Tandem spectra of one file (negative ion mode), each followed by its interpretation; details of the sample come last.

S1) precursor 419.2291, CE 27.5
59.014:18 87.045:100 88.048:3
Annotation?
Fragments: 87.045 C4H7O2-, 59.014 C2H3O2-. Composition C20H35O9-; not identified further.

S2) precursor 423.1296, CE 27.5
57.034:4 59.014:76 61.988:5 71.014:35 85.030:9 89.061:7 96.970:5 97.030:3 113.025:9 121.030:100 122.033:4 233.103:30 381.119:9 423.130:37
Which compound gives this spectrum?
Main product ions: 121.030 C7H5O2-, 59.014 C2H3O2-. Ion C20H23O10-, likely [M-H]- of C20H24O10; structure open.

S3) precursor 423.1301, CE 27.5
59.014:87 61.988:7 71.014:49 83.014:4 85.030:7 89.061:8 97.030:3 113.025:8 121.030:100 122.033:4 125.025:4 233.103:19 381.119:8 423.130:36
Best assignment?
Ion C20H23O10-, likely [M-H]- of C20H24O10; structure open.

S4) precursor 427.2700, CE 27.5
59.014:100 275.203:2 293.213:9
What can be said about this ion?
Composition C23H39O7-; not identified further.

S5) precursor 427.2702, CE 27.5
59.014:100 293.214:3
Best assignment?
Composition C23H39O7-; not identified further.

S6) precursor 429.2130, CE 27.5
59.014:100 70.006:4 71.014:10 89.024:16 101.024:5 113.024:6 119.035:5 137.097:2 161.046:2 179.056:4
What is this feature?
Fragment formulas: 119.035 C4H7O4-, 113.024 C5H5O3-, 101.024 C4H5O3-, 89.024 C3H5O3-, 71.014 C3H3O2-, 59.014 C2H3O2-. Ion C21H33O9-, likely [M-H]- of C21H34O9; structure open.

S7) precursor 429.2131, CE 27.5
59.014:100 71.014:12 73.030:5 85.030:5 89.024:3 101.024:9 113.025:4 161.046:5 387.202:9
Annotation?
Ion C21H33O9-, likely [M-H]- of C21H34O9; structure open.

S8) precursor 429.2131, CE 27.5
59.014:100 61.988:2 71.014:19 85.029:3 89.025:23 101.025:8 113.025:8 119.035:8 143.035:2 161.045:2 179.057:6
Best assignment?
Fragment formulas: 89.025 C3H5O3-, 59.014 C2H3O2-. Composition C21H33O9-; not identified further.

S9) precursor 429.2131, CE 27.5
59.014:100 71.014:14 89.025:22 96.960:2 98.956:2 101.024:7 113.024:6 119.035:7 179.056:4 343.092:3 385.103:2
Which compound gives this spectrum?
Fragment formulas: 119.035 C4H7O4-, 89.025 C3H5O3-, 71.014 C3H3O2-, 59.014 C2H3O2-. Composition C21H33O9-; not identified further.

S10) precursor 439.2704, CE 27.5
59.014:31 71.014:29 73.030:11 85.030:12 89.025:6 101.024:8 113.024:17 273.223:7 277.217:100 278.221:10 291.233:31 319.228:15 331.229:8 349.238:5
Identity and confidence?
Ion C24H39O7-, likely [M-H]- of C24H40O7; structure open.

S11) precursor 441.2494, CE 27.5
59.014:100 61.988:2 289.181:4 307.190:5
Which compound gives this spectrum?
Composition C23H37O8-; not identified further.

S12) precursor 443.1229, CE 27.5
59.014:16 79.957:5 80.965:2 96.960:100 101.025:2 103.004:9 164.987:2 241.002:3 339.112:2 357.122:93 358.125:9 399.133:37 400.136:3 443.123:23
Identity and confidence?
Peaks explained: 357.122 C13H25O9S-, 96.960 HO4S-. Ion C16H27O12S-, likely [M-H]- of C16H28O12S; structure open.

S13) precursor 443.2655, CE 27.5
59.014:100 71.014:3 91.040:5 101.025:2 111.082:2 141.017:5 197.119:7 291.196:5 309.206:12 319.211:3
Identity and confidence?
Fragment formulas: 197.119 C11H17O3-, 91.040 C3H7O3-, 59.014 C2H3O2-. Composition C23H39O8-; not identified further.

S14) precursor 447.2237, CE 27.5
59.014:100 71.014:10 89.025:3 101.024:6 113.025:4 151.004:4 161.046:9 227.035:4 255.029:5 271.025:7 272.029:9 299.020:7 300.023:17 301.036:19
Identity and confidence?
Composition C21H35O10-; not identified further.

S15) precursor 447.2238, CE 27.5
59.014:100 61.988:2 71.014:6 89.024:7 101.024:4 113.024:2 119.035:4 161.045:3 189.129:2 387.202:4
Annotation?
Fragments: 89.024 C3H5O3-, 71.014 C3H3O2-, 59.014 C2H3O2-. Composition C21H35O10-; not identified further.

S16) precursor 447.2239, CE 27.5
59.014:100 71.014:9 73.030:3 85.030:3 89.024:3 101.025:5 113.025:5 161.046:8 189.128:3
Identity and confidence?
Peaks explained: 161.046 C6H9O5-, 71.014 C3H3O2-, 59.014 C2H3O2-. Composition C21H35O10-; not identified further.

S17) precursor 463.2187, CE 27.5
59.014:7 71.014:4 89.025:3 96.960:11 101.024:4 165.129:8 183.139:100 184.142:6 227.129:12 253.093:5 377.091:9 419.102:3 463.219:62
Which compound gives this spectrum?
Composition C21H35O11-; not identified further.

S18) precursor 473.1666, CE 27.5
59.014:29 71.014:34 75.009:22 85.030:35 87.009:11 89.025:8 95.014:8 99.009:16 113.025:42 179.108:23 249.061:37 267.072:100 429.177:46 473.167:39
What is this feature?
Ion C21H29O12-, likely [M-H]- of C21H30O12; structure open.

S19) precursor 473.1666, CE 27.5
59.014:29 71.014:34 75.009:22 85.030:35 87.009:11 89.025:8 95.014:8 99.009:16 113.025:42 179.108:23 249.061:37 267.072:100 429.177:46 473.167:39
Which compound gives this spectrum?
Ion C21H29O12-, likely [M-H]- of C21H30O12; structure open.

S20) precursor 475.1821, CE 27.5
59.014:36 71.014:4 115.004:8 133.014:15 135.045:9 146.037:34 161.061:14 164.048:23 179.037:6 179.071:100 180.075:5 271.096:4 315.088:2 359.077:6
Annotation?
Assigned ions: 179.071 C10H11O3-, 161.061 C10H9O2-, 135.045 C8H7O2-, 133.014 C4H5O5-, 115.004 C4H3O4-, 59.014 C2H3O2-. Composition C21H31O12-; not identified further.
Candidates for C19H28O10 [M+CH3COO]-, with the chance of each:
  COc1cc(C=CCO)ccc1OC(CO)COC1OC(CO)C(O)C(O)C1O: 0.24
  COc1cc(C=CCOC(CO)COC2OC(CO)C(O)C(O)C2O)ccc1O: 0.04
  none of these: 0.72

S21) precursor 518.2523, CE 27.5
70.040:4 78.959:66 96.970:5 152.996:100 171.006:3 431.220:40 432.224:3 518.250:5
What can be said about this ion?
Lipid LPS 18:3 (C24H42NO9P, [M-H]-); chains and positions are not fixed.

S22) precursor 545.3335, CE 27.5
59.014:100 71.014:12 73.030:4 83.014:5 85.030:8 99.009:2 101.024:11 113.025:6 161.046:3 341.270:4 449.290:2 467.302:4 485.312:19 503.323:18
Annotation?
Composition C28H49O10-; not identified further.

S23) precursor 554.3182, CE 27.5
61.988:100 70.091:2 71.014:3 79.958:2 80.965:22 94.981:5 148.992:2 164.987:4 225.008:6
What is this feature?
No annotation.

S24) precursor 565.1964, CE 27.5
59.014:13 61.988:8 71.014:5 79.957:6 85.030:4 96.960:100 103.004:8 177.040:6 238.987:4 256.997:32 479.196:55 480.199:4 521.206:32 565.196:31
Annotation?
Ion C24H37O13S-, likely [M-H]- of C24H38O13S; structure open.

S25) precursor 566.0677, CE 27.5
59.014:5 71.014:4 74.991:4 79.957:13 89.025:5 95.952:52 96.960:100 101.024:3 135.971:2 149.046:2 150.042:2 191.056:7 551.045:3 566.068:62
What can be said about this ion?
No confident match or formula.

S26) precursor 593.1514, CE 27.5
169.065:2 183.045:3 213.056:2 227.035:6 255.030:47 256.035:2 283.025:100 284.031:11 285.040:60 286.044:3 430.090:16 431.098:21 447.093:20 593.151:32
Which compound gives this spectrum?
Putatively Kaempferol-3-O-glucoside-7-O-rhamnoside (C27H30O15, [M-H]-): O(c1cc(O)c2c(=O)c(OC3OC(CO)C(O)C(O)C3O)c(-c3ccc(O)cc3)oc2c1)C1OC(C)C(O)C(O)C1O Regioisomers cannot be ruled out by MS2. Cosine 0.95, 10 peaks.

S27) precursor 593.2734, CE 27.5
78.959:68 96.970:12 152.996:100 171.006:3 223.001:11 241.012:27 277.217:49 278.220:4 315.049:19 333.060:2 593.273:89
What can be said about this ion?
Fragment formulas: 315.049 C9H16O10P-, 277.217 C18H29O2-, 241.012 C6H10O8P-, 152.996 C3H6O5P-, 96.970 H2O4P-, 78.959 O3P-. Lipid: LPI 18:3 (C27H47O12P, [M-H]-). The chain is known only by its carbons and double bonds.

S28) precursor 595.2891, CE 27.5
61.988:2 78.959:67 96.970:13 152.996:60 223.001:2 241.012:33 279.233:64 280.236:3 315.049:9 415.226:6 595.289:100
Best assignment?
Fragment formulas: 279.233 C18H31O2-, 241.012 C6H10O8P-, 152.996 C3H6O5P-, 78.959 O3P-. LPI 18:2, C27H49O12P, [M-H]-; lysophosphatidylinositol by its class-specific fragments.

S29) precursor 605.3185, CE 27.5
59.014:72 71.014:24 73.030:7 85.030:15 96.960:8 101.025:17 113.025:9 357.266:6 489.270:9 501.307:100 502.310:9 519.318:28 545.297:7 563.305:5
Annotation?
Fragment formulas: 501.307 C26H45O9-, 59.014 C2H3O2-. Composition C29H49O13-; not identified further.

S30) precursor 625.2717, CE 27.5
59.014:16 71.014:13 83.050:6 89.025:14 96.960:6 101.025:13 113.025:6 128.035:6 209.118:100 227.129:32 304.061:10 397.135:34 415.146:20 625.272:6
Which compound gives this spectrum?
Composition C27H45O16-; not identified further.

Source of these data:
Study organism: Raphanus sativus
MS platform: Q Exactive
Data set: Reference metabolome of Raphanus sativus, several tissues, redundant spectra removed
